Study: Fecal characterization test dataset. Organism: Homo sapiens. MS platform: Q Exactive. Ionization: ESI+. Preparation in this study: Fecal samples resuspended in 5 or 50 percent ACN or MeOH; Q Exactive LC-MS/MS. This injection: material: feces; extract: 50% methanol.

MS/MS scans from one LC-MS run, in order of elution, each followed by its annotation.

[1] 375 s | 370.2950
370.295 / 100 C21H40NO4+ precursor
353.247 / 5
328.284 / 21 C19H38NO3+ (loss of C2H2O)
296.258 / 7 C18H34NO2+ (loss of C3H6O2)
279.232 / 4 C18H31O2+ (loss of C3H9NO2)
261.221 / 6 C18H29O+ (loss of C3H11NO3)
235.169 / 13
186.149 / 4 C10H20NO2+ (loss of C11H20O2)
175.148 / 4 C13H19+ (loss of C8H21NO4)
175.112 / 4 C12H15O+ (loss of C9H25NO3)
173.132 / 4 C13H17+ (loss of C8H23NO4)
163.112 / 4 C11H15O+
161.133 / 5 C12H17+
161.096 / 4 C11H13O+
158.154 / 6 C9H20NO+
154.123 / 6 C9H16NO+
149.133 / 4 C11H17+
147.117 / 6 C11H15+
137.096 / 4 C9H13O+
135.117 / 8 C10H15+
133.101 / 6 C10H13+
123.117 / 7 C9H15+
121.101 / 10 C9H13+
119.085 / 6 C9H11+
109.101 / 14 C8H13+
107.085 / 9 C8H11+
97.101 / 4 C7H13+
97.065 / 5 C6H9O+
95.086 / 27 C7H11+
93.070 / 8 C7H9+
83.086 / 5 C6H11+
81.070 / 26 C6H9+
79.054 / 4 C6H7+
69.070 / 5 C5H9+
67.055 / 11 C5H7+
60.045 / 28 C2H6NO+
What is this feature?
Tentative composition C21H40NO4+.

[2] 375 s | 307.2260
291.195 / 13 C18H27O3+ (loss of CH4)
278.220 / 14
277.216 / 100 C18H29O2+ (loss of CH2O)
259.205 / 17 C18H27O+ (loss of CH4O2)
241.194 / 14 C18H25+ (loss of CH6O3)
203.128 / 18
179.143 / 17 C12H19O+ (loss of C7H12O2)
163.111 / 15 C11H15O+ (loss of C8H16O2)
161.133 / 24 C12H17+ (loss of C7H14O3)
151.112 / 52 C10H15O+ (loss of C9H16O2)
149.133 / 17 C11H17+ (loss of C8H14O3)
147.117 / 28 C11H15+ (loss of C8H16O3)
145.101 / 19 C11H13+ (loss of C8H18O3)
137.096 / 14 C9H13O+ (loss of C10H18O2)
135.117 / 42 C10H15+ (loss of C9H16O3)
133.101 / 33 C10H13+ (loss of C9H18O3)
125.096 / 43 C8H13O+ (loss of C11H18O2)
121.101 / 35 C9H13+ (loss of C10H18O3)
119.085 / 21 C9H11+ (loss of C10H20O3)
109.101 / 37 C8H13+ (loss of C11H18O3)
107.086 / 62 C8H11+
105.070 / 25 C8H9+
99.080 / 48 C6H11O+
98.060 / 21
97.101 / 42 C7H13+
95.085 / 44 C7H11+
95.049 / 24 C6H7O+
93.070 / 66 C7H9+
91.054 / 20 C7H7+
83.086 / 33 C6H11+
81.070 / 67 C6H9+
79.054 / 32 C6H7+
71.086 / 58 C5H11+
69.070 / 41 C5H9+
67.055 / 58 C5H7+
55.055 / 31 C4H7+
What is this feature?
The ion is C19H31O3+.

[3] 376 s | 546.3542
546.358 / 7 C28H53NO7P+ precursor
184.073 / 100 C5H15NO4P+
125.000 / 8 C2H6O4P+
104.107 / 90 C5H14NO+
86.096 / 25 C5H12N+
60.081 / 6 C3H10N+
What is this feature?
Fragments are those of a lysophosphatidylcholine. Mass fits LPC 20:3, C28H52NO7P, as [M+H]+.

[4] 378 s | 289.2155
289.216 / 100 C19H29O2+ precursor
271.172 / 3
257.190 / 16 C18H25O+ (loss of CH4O)
239.180 / 6 C18H23+ (loss of CH6O2)
236.956 / 4
233.080 / 11
173.132 / 15 C13H17+ (loss of C6H12O2)
171.116 / 4 C13H15+ (loss of C6H14O2)
169.102 / 5
161.133 / 17 C12H17+ (loss of C7H12O2)
159.117 / 19 C12H15+ (loss of C7H14O2)
147.117 / 24 C11H15+ (loss of C8H14O2)
145.101 / 20 C11H13+ (loss of C8H16O2)
135.117 / 4 C10H15+ (loss of C9H14O2)
133.963 / 3
133.101 / 28 C10H13+ (loss of C9H16O2)
131.086 / 14 C10H11+ (loss of C9H18O2)
129.070 / 4 C10H9+ (loss of C9H20O2)
121.101 / 12 C9H13+ (loss of C10H16O2)
119.086 / 36 C9H11+ (loss of C10H18O2)
109.101 / 6 C8H13+ (loss of C11H16O2)
107.085 / 12 C8H11+ (loss of C11H18O2)
105.070 / 25 C8H9+ (loss of C11H20O2)
95.086 / 16 C7H11+ (loss of C12H18O2)
95.049 / 3 C6H7O+ (loss of C13H22O)
93.070 / 6 C7H9+ (loss of C12H20O2)
91.054 / 16 C7H7+ (loss of C12H22O2)
90.977 / 6
83.086 / 3 C6H11+
81.070 / 18 C6H9+
79.055 / 5 C6H7+
69.070 / 5 C5H9+
67.055 / 5 C5H7+
58.914 / 3
55.055 / 5 C4H7+
What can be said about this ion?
The ion is C19H29O2+.

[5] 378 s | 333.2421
333.243 / 21 C21H33O3+ precursor
163.075 / 4
149.060 / 5 C9H9O2+ (loss of C12H24O)
137.060 / 5 C8H9O2+ (loss of C13H24O)
124.047 / 4
123.044 / 100 C7H7O2+
111.044 / 3
109.101 / 3
95.086 / 5 C7H11+
81.070 / 4 C6H9+
67.055 / 4
Which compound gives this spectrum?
The ion is C21H33O3+.

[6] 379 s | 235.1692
235.169 / 100 C15H23O2+ precursor
217.159 / 3 C15H21O+ (loss of H2O)
189.163 / 2 C14H21+ (loss of CH2O2)
189.044 / 1
179.107 / 22 C11H15O2+ (loss of C4H8)
175.148 / 1 C13H19+ (loss of C2H4O2)
175.112 / 1 C12H15O+ (loss of C3H8O)
171.033 / 1
162.912 / 1
162.833 / 1
161.132 / 10 C12H17+ (loss of C3H6O2)
149.134 / 1
135.117 / 2 C10H15+ (loss of C5H8O2)
133.101 / 3 C10H13+ (loss of C5H10O2)
121.101 / 12 C9H13+ (loss of C6H10O2)
119.085 / 5 C9H11+ (loss of C6H12O2)
117.070 / 1 C9H9+ (loss of C6H14O2)
109.101 / 2 C8H13+ (loss of C7H10O2)
107.086 / 7 C8H11+ (loss of C7H12O2)
105.070 / 4 C8H9+ (loss of C7H14O2)
95.085 / 6 C7H11+ (loss of C8H12O2)
93.070 / 11 C7H9+ (loss of C8H14O2)
91.054 / 3 C7H7+ (loss of C8H16O2)
85.065 / 1 C5H9O+ (loss of C10H14O)
81.070 / 6 C6H9+ (loss of C9H14O2)
79.054 / 7 C6H7+ (loss of C9H16O2)
69.070 / 1 C5H9+ (loss of C10H14O2)
67.054 / 2 C5H7+ (loss of C10H16O2)
57.070 / 17 C4H9+ (loss of C11H14O2)
54.916 / 1
Identity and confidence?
The ion is C15H23O2+.

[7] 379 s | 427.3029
427.303 / 100 C22H44NaO6+ precursor
335.255 / 3 C19H36NaO3+ (loss of C3H8O3)
115.037 / 37 C3H8NaO3+
Which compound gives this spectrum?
C22H44NaO6+; most likely C22H44O6 as [M+Na]+. No structure assigned.

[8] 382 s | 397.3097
397.310 / 100 C27H41O2+ precursor
379.298 / 15 C27H39O+ (loss of H2O)
361.287 / 5
271.205 / 11 C19H27O+ (loss of C8H14O)
255.211 / 11 C19H27+ (loss of C8H14O2)
241.195 / 5 C18H25+ (loss of C9H16O2)
227.180 / 5 C17H23+ (loss of C10H18O2)
215.178 / 5 C16H23+ (loss of C11H18O2)
213.163 / 12 C16H21+ (loss of C11H20O2)
201.163 / 10 C15H21+ (loss of C12H20O2)
199.149 / 5 C15H19+ (loss of C12H22O2)
187.148 / 4 C14H19+
185.132 / 10 C14H17+
173.133 / 4 C13H17+
161.133 / 12 C12H17+
159.117 / 16 C12H15+
149.133 / 10 C11H17+
147.117 / 17 C11H15+
145.101 / 13 C11H13+
135.117 / 13 C10H15+
133.101 / 14 C10H13+
131.085 / 4 C10H11+
123.116 / 5 C9H15+
121.101 / 16 C9H13+
119.085 / 12 C9H11+
109.101 / 34 C8H13+
107.086 / 14 C8H11+
105.070 / 14 C8H9+
97.101 / 15 C7H13+
95.086 / 23 C7H11+
93.070 / 13 C7H9+
85.029 / 19 C4H5O2+
81.070 / 22 C6H9+
79.054 / 8 C6H7+
69.070 / 5 C5H9+
67.055 / 4 C5H7+
What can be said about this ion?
The ion is C27H41O2+.

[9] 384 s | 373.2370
373.235 / 29 C23H33O4+ precursor
355.264 / 51
337.251 / 23
319.242 / 14
309.257 / 62
231.138 / 18 C15H19O2+ (loss of C8H14O2)
227.179 / 12 C17H23+ (loss of C6H10O4)
217.123 / 10 C14H17O2+ (loss of C9H16O2)
213.164 / 11 C16H21+ (loss of C7H12O4)
205.123 / 12 C13H17O2+ (loss of C10H16O2)
203.106 / 13 C13H15O2+ (loss of C10H18O2)
201.164 / 14 C15H21+ (loss of C8H12O4)
199.148 / 13 C15H19+ (loss of C8H14O4)
191.107 / 73 C12H15O2+ (loss of C11H18O2)
189.091 / 37 C12H13O2+ (loss of C11H20O2)
177.091 / 21 C11H13O2+ (loss of C12H20O2)
163.075 / 11 C10H11O2+
161.133 / 22 C12H17+
159.117 / 18 C12H15+
157.101 / 12 C12H13+
151.076 / 100 C9H11O2+
149.132 / 21 C11H17+
149.096 / 13 C10H13O+
147.117 / 17 C11H15+
145.101 / 59 C11H13+
135.117 / 11 C10H15+
133.101 / 14 C10H13+
131.086 / 11 C10H11+
121.101 / 14 C9H13+
119.085 / 18 C9H11+
109.101 / 16 C8H13+
109.065 / 11 C7H9O+
107.085 / 18 C8H11+
95.086 / 23 C7H11+
93.070 / 12 C7H9+
81.070 / 20 C6H9+
What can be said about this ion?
The ion is C23H33O4+.

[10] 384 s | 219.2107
219.211 / 100 C16H27+ precursor
201.164 / 9
177.164 / 11 C13H21+ (loss of C3H6)
173.133 / 2
163.148 / 30 C12H19+ (loss of C4H8)
161.133 / 4 C12H17+ (loss of C4H10)
159.117 / 6
151.148 / 2
150.136 / 2
149.133 / 56 C11H17+ (loss of C5H10)
145.101 / 7
137.133 / 11 C10H17+ (loss of C6H10)
135.117 / 64 C10H15+ (loss of C6H12)
133.101 / 3
123.117 / 14 C9H15+ (loss of C7H12)
121.101 / 62 C9H13+ (loss of C7H14)
119.086 / 6 C9H11+ (loss of C7H16)
109.101 / 21 C8H13+ (loss of C8H14)
107.086 / 42 C8H11+ (loss of C8H16)
105.070 / 5 C8H9+ (loss of C8H18)
97.101 / 7 C7H13+ (loss of C9H14)
95.085 / 39 C7H11+ (loss of C9H16)
93.070 / 41 C7H9+ (loss of C9H18)
91.054 / 4 C7H7+ (loss of C9H20)
83.086 / 11 C6H11+ (loss of C10H16)
81.070 / 38 C6H9+ (loss of C10H18)
79.054 / 16 C6H7+ (loss of C10H20)
69.070 / 16 C5H9+ (loss of C11H18)
67.055 / 20 C5H7+ (loss of C11H20)
57.070 / 7 C4H9+ (loss of C12H18)
55.055 / 8 C4H7+ (loss of C12H20)
What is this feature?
The ion is C16H27+.

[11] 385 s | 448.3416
448.342 / 55 C27H46NO4+ precursor
144.102 / 9 C7H14NO2+
133.101 / 5 C10H13+
131.086 / 5 C10H11+
121.101 / 8 C9H13+
109.101 / 7 C8H13+
107.086 / 9 C8H11+
105.070 / 5 C8H9+
95.086 / 19 C7H11+
93.070 / 13 C7H9+
91.054 / 5 C7H7+
85.029 / 100 C4H5O2+
81.070 / 18 C6H9+
79.054 / 5 C6H7+
69.070 / 7 C5H9+
67.054 / 13 C5H7+
60.081 / 27 C3H10N+
What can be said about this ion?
[M+H]+ of CAR 20:4, C27H45NO4; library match, given at the level the spectrum supports. Double-bond position and branching are not determined.

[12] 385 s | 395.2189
395.219 / 100 C23H32NaO4+ precursor
365.445 / 3
354.178 / 3
353.178 / 13
246.154 / 4
245.151 / 41 C14H22NaO2+ (loss of C9H10O2)
218.273 / 2
203.045 / 2
175.148 / 3 C13H19+
159.117 / 4 C12H15+
149.133 / 3 C11H17+
147.117 / 4 C11H15+
147.071 / 3
135.117 / 5 C10H15+
109.101 / 3 C8H13+
105.070 / 3 C8H9+
95.085 / 4 C7H11+
93.070 / 3 C7H9+
83.085 / 2 C6H11+
81.070 / 3 C6H9+
55.992 / 2
What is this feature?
The ion is C23H32NaO4+.

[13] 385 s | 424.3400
424.342 / 44 C25H46NO4+ precursor
165.091 / 7 C10H13O2+
144.102 / 3
109.101 / 4 C8H13+
97.101 / 4 C7H13+
95.086 / 7 C7H11+
85.028 / 100 C4H5O2+
83.086 / 6 C6H11+
81.070 / 5 C6H9+
69.070 / 10 C5H9+
60.081 / 14 C3H10N+
55.055 / 3
Identity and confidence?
The ion is C25H46NO4+.

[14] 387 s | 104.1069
104.107 / 100 C5H14NO+ precursor
95.049 / 1
79.054 / 4
62.930 / 1
60.081 / 22 C3H10N+ protonated trimethylamine
59.073 / 1
58.066 / 2 C3H8N+ dimethyliminium
53.039 / 1
Which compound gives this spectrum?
[M]+ of C5H14NO: Choline, C[N+](C)(C)CCO.
Possible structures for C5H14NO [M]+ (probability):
  0.91 Choline, C[N+](C)(C)CCO
  0.09 other

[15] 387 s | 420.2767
355.215 / 18
341.265 / 13
338.209 / 26
337.205 / 100 C16H33O5S+ (loss of C5H9N)
319.192 / 4
215.177 / 3
196.064 / 6 C6H14NO4S+
179.037 / 12 C6H11O4S+
165.091 / 6 C10H13O2+
159.117 / 7 C12H15+
157.100 / 4
147.116 / 4
123.118 / 4
122.028 / 4
121.101 / 5 C9H13+
120.012 / 4
119.086 / 4 C9H11+
109.101 / 6 C8H13+
107.086 / 5 C8H11+
95.085 / 6 C7H11+
81.070 / 5 C6H9+
79.913 / 4
69.070 / 6 C5H9+
Identity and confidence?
The ion is C21H42NO5S+. Likely class: Carboxylic acids and derivatives.

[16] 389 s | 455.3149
455.309 / 6
437.302 / 7
409.309 / 30 C28H41O2+ (loss of CH2O2)
233.155 / 8
215.179 / 6 C16H23+
205.158 / 9 C14H21O+
201.164 / 8 C15H21+
191.142 / 8 C13H19O+
189.164 / 6 C14H21+
187.148 / 20 C14H19+
185.132 / 21 C14H17+
175.148 / 9 C13H19+
173.133 / 8 C13H17+
171.117 / 6 C13H15+
161.133 / 22 C12H17+
157.101 / 7 C12H13+
155.010 / 22
150.100 / 6
149.133 / 6 C11H17+
149.096 / 100 C10H13O+
147.117 / 16 C11H15+
145.101 / 14 C11H13+
135.117 / 9 C10H15+
133.101 / 13 C10H13+
121.101 / 22 C9H13+
119.086 / 19 C9H11+
109.101 / 20 C8H13+
107.085 / 21 C8H11+
98.984 / 18
95.086 / 36 C7H11+
93.070 / 6 C7H9+
83.086 / 6 C6H11+
83.049 / 29 C5H7O+
81.070 / 19 C6H9+
69.070 / 6 C5H9+
55.055 / 18 C4H7+
What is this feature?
C29H43O4+; most likely C29H42O4 as [M+H]+. No structure assigned.

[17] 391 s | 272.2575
272.258 / 7 C16H34NO2+ precursor
202.940 / 6
159.117 / 9
157.101 / 7
145.102 / 6
121.101 / 6 C9H13+ (loss of C7H21NO2)
119.086 / 9 C9H11+ (loss of C7H23NO2)
109.101 / 9 C8H13+ (loss of C8H21NO2)
95.085 / 23 C7H11+ (loss of C9H23NO2)
62.061 / 100 C2H8NO+
60.077 / 5
55.055 / 5 C4H7+
Best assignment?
N-acylethanolamine; NAE 14:0; C16H33NO2; [M+H]+. Branching and the place of the chain on the backbone are not determined.

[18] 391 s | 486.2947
486.292 / 11 C23H46NNaO6P+ precursor
444.256 / 11
443.253 / 100 C21H41NaO6P+ (loss of C2H5N)
425.239 / 11
195.003 / 5 C3H9NaO6P+
176.992 / 48 C3H7NaO5P+
145.997 / 6 C2H6NNaO3P+
120.966 / 7
What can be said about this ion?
Lipid LPE O-18:2 (C23H46NO6P, [M+Na]+); chains and positions are not fixed.
